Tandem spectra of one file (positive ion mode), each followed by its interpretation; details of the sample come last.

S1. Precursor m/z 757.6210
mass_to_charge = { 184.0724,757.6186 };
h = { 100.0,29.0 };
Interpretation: [M+H]+ of SM 38:2;O2, C43H85N2O6P. It comes off at 10.5 min.
Peaks: 184.0724: C5H15NO4P+ | 757.6186: precursor

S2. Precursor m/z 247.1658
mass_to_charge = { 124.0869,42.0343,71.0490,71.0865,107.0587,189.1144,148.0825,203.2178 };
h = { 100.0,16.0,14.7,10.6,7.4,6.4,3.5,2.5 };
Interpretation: Ion formula C12H19N6+; adduct and structure open. It comes off at 0.4 min.
Peaks: 42.0343: C2H4N+ | 124.0869: C6H10N3+ | 189.1144: C10H13N4+

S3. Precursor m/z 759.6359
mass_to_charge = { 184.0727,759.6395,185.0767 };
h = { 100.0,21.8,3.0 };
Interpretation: C43H88N2O6P+; most likely C43H87N2O6P as [M+H]+. No structure assigned. Likely class: Sphingolipids. It comes off at 10.2 min.
Peaks: 184.0727: C5H15NO4P+ | 759.6395: precursor

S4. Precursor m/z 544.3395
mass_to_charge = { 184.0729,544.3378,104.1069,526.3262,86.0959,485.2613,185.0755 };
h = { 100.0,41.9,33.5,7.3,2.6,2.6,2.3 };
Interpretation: Ion formula C26H52NNaO7P+; adduct and structure open. Likely class: Glycerophospholipids. Another ion of the same compound would help confirm this. It comes off at 11.2 min.
Peaks: 104.1069: C5H14NO+ | 526.3262: C26H50NNaO6P+ | 544.3378: precursor

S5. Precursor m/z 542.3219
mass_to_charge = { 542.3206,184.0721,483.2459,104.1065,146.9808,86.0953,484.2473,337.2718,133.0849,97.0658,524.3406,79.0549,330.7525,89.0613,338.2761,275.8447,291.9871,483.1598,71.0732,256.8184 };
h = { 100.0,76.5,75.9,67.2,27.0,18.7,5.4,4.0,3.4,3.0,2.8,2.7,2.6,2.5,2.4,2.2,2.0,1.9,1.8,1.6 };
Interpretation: Ion formula C26H50NNaO7P+; adduct and structure open. Likely class: Glycerophospholipids. It comes off at 11.8 min.
Peaks: 86.0953: C5H12N+ | 104.1065: C5H14NO+ | 146.9808: C2H5NaO4P+ | 483.2459: C23H41NaO7P+ | 542.3206: precursor

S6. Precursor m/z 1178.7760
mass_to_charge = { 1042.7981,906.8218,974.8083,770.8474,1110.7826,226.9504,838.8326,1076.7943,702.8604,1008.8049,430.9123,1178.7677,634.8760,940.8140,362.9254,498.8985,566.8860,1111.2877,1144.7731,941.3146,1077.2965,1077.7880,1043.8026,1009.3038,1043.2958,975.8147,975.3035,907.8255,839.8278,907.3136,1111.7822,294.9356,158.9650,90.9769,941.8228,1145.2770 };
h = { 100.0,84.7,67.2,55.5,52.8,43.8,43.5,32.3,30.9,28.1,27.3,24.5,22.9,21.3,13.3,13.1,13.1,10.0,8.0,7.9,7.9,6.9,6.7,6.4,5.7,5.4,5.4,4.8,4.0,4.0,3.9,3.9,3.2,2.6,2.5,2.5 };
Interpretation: Unassigned. It comes off at 13.8 min.

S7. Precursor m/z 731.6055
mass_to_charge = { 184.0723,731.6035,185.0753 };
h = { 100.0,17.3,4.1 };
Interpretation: Ion formula C41H84N2O6P+; adduct and structure open. Likely class: Sphingolipids. It comes off at 1.4 min.
Peaks: 184.0723: C5H15NO4P+ | 731.6035: precursor

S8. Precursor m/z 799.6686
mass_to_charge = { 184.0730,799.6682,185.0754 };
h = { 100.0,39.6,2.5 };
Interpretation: [M+H]+ of SM 41:2;O2, C46H91N2O6P. It comes off at 10.6 min.
Peaks: 184.0730: C5H15NO4P+ | 799.6682: precursor

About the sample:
Species: Homo sapiens
Instrument: 6545 Q-TOF LC/MS
Dose: 20 uL injection
Title: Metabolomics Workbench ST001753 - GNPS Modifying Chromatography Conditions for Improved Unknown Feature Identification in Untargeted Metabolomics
